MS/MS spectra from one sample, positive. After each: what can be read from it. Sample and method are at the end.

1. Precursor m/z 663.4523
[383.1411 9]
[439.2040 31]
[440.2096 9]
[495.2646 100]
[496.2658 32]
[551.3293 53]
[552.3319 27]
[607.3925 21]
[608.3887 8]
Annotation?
[M+H]+, C42H63O4P, CC(C)(C)c1ccc(OP(=O)(Oc2ccc(C(C)(C)C)cc2C(C)(C)C)Oc2ccc(C(C)(C)C)cc2C(C)(C)C)c(C(C)(C)C)c1, Tris(2,4-di-tert-butylphenyl)phosphate [level 2]. Retention 10.0 min.
Peak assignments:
383.1411 = C22H24O4P+
439.2040 = C26H32O4P+
495.2646 = C30H40O4P+ (C12H24 lost)
551.3293 = C34H48O4P+ (C8H16 lost)
552.3319 = C34H49O4P+•
607.3925 = C38H56O4P+ (C4H8 lost)

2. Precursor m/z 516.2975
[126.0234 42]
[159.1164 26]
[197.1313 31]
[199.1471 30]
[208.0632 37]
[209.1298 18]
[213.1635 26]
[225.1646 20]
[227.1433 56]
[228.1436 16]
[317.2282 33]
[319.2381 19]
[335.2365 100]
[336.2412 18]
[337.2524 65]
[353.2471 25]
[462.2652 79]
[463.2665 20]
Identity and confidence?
[M+H]+ of C26H45NO7S: Taurocholic acid, CC(CCC(=O)NCCS(=O)(=O)O)C1CCC2C3C(O)CC4CC(O)CCC4(C)C3CC(O)C12C, or an isomer much like it. Retention 8.5 min.
Peak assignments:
159.1164 = C12H15+
197.1313 = C15H17+
199.1471 = C15H19+
208.0632 = C7H14NO4S+
213.1635 = C16H21+
227.1433 = C16H19O+
317.2282 = C21H33S+ (C5H13NO7 lost)
335.2365 = C24H31O+ (C2H15NO6S lost)
337.2524 = C24H33O+ (C2H13NO6S lost)
353.2471 = C24H33O2+ (C2H13NO5S lost)
462.2652 = C26H40NO4S+ (3 H2O lost)
Ranked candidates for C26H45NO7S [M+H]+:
Taurocholic acid, CC(CCC(=O)NCCS(=O)(=O)O)C1CCC2C3C(O)CC4CC(O)CCC4(C)C3CC(O)C12C: 0.17
CC(CCC(=O)NCCS(=O)(=O)O)C1CCC2C3(O)CCC4CC(O)CCC4(C)C3CC(O)C12C: 0.09
CC(CCC(=O)NCCS(=O)(=O)O)C1CCC2C3CC(O)C4CC(O)CCC4(C)C3CC(O)C12C: 0.04
CC(CCC(=O)NCCS(=O)(=O)O)C1CCC2C3C(O)CC4CC(O)CCC4(C)C3C(O)CC12C: 0.04
taurohyocholic acid, CC(CCC(=O)NCCS(=O)(=O)O)C1CCC2C3C(O)C(O)C4CC(O)CCC4(C)C3CCC12C: 0.04
other: 0.62

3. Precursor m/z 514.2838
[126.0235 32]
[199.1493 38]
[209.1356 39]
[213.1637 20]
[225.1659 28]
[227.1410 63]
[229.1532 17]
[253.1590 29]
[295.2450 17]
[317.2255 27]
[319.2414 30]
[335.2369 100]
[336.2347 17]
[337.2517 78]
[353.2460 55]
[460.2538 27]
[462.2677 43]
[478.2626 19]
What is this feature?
The ion is C26H44NO7S+. Retention 8.4 min.
Peak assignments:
209.1356 = C13H21S+
213.1637 = C16H21+
225.1659 = C14H25S+
227.1410 = C16H19O+
253.1590 = C18H21O+
295.2450 = C19H35S+
317.2255 = C24H29+ (C2H15NO7S lost)
319.2414 = C24H31+ (C2H13NO7S lost)
335.2369 = C24H31O+ (C2H13NO6S lost)
336.2347 = C20H34NOS+ (C6H10O6 lost)
337.2517 = C24H33O+ (C2H11NO6S lost)
353.2460 = C24H33O2+ (C2H11NO5S lost)
478.2626 = C26H40NO5S+ (2 H2O lost)

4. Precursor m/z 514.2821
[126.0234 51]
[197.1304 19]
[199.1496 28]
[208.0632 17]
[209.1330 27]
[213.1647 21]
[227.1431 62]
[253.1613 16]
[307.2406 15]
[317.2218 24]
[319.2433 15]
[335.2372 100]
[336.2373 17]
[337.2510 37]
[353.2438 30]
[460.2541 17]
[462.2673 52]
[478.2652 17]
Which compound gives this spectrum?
The ion is C26H44NO7S+. Class: Steroids and steroid derivatives. Retention 7.8 min.
Peak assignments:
199.1496 = C12H23S+
208.0632 = C7H14NO4S+
209.1330 = C16H17+
227.1431 = C16H19O+
253.1613 = C15H25OS+
307.2406 = C23H31+
319.2433 = C21H35S+ (C5H9NO7 lost)
336.2373 = C16H34NO6+ (C10H10OS lost)
337.2510 = C24H33O+ (C2H11NO6S lost)

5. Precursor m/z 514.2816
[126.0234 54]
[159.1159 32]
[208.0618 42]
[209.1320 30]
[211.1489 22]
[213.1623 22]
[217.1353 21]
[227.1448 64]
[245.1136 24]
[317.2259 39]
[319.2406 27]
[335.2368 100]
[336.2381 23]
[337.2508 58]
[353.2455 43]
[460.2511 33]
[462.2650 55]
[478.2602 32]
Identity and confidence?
The ion is C26H44NO7S+. Retention 7.9 min.
Peak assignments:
159.1159 = C12H15+
208.0618 = C7H14NO4S+
209.1320 = C16H17+
213.1623 = C16H21+
227.1448 = C13H23OS+
317.2259 = C24H29+ (C2H15NO7S lost)
319.2406 = C24H31+ (C2H13NO7S lost)
335.2368 = C24H31O+ (C2H13NO6S lost)
337.2508 = C24H33O+ (C2H11NO6S lost)
353.2455 = C24H33O2+ (C2H11NO5S lost)
460.2511 = C26H38NO4S+ (3 H2O lost)
478.2602 = C26H40NO5S+ (2 H2O lost)

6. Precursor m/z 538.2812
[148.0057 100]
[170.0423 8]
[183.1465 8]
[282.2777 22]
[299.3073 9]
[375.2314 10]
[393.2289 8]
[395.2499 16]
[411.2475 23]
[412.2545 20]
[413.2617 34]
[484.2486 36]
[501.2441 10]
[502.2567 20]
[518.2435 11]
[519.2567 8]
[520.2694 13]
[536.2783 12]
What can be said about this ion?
[M+Na]+ of C26H45NO7S: Taurocholic acid, CC(CCC(=O)NCCS(=O)(=O)O)C1CCC2C3C(O)CC4CC(O)CCC4(C)C3CC(O)C12C, or an isomer much like it. Retention 8.8 min.
Peak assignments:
148.0057 = C4H6NO3S+
170.0423 = C5H9NNaO4+
282.2777 = C18H36NO+
375.2314 = C21H36NaO2S+ (C5H9NO5 lost)
393.2289 = C19H37O6S+ (C7H8NNaO lost)
395.2499 = C22H37NO3S+•
520.2694 = C26H43NNaO6S+ (H2O lost)
Ranked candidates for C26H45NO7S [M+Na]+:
Taurocholic acid, CC(CCC(=O)NCCS(=O)(=O)O)C1CCC2C3C(O)CC4CC(O)CCC4(C)C3CC(O)C12C: 0.46
CC(CCC(=O)NCCS(=O)(=O)O)C1CCC2C3CC(O)C4CC(O)CCC4(C)C3CC(O)C12C: 0.08
CC(CCC(=O)NCCS(=O)(=O)O)C1CCC2C3C(O)CC4CC(O)CCC4(C)C3(O)CCC12C: 0.07
taurohyocholic acid, CC(CCC(=O)NCCS(=O)(=O)O)C1CCC2C3C(O)C(O)C4CC(O)CCC4(C)C3CCC12C: 0.06
other: 0.33

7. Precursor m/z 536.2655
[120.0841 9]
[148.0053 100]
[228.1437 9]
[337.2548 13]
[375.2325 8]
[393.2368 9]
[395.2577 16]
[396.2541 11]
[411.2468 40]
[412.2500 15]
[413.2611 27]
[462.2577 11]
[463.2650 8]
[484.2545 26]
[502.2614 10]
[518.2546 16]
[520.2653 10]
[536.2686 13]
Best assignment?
Likely formula C26H43NO7S ([M+Na]+, ion C26H43NNaO7S+). Retention 8.1 min.
Peak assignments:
120.0841 = C5H14NS+
148.0053 = C4H6NO3S+
337.2548 = C21H37OS+ (C5H6NNaO6 lost)
411.2468 = C24H36NaO4+ (C2H7NO3S lost)
518.2546 = C26H41NNaO6S+ (H2O lost)
536.2686 = C26H43NNaO7S+ (precursor)

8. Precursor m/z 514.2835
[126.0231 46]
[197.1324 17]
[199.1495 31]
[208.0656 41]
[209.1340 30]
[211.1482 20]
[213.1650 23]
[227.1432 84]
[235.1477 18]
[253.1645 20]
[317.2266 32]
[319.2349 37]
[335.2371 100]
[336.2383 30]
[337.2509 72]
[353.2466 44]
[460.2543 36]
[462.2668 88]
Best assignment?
The ion is C26H44NO7S+. Class: Steroids and steroid derivatives. Retention 13.2 min.
Peak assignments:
197.1324 = C15H17+
209.1340 = C13H21S+
211.1482 = C16H19+
227.1432 = C16H19O+
235.1477 = C18H19+
253.1645 = C11H25O6+
317.2266 = C24H29+ (C2H15NO7S lost)
337.2509 = C24H33O+ (C2H11NO6S lost)
353.2466 = C24H33O2+ (C2H11NO5S lost)

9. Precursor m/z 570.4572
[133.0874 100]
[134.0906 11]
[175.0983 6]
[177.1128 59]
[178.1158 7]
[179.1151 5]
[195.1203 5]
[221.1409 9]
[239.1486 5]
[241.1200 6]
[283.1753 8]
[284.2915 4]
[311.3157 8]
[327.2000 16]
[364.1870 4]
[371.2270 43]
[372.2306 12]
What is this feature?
The ion is C29H64NO9+. Class: Organooxygen compounds. Retention 9.5 min.
Peak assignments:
239.1486 = C10H23O6+
283.1753 = C12H27O7+
327.2000 = C14H31O8+
371.2270 = C16H35O9+ (C13H29N lost)

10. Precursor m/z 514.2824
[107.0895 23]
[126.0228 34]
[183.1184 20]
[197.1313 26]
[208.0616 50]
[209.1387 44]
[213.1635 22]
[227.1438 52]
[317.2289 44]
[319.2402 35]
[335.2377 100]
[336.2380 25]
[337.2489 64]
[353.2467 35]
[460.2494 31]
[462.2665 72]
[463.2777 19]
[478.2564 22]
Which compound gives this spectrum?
The ion is C26H44NO7S+. Class: Steroids and steroid derivatives. Retention 8.4 min.
Peak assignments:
183.1184 = C11H19S+
197.1313 = C15H17+
209.1387 = C9H21O5+
213.1635 = C16H21+
317.2289 = C21H33S+ (C5H11NO7 lost)
319.2402 = C24H31+ (C2H13NO7S lost)
336.2380 = C16H34NO6+ (C10H10OS lost)
353.2467 = C24H33O2+ (C2H11NO5S lost)
460.2494 = C26H38NO4S+ (3 H2O lost)

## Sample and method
Source: Cutibacterium acnes
Mass spectrometer: maXis
Preparation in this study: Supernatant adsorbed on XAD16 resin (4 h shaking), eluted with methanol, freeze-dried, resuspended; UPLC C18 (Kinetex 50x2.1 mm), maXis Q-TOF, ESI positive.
Material: culture supernatant XAD16 extract
Method: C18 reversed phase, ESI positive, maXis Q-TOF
Setting: anaerobic culture
Treatment: monoculture
Medium: BHI liquid medium
Strain: KPA171202
Project: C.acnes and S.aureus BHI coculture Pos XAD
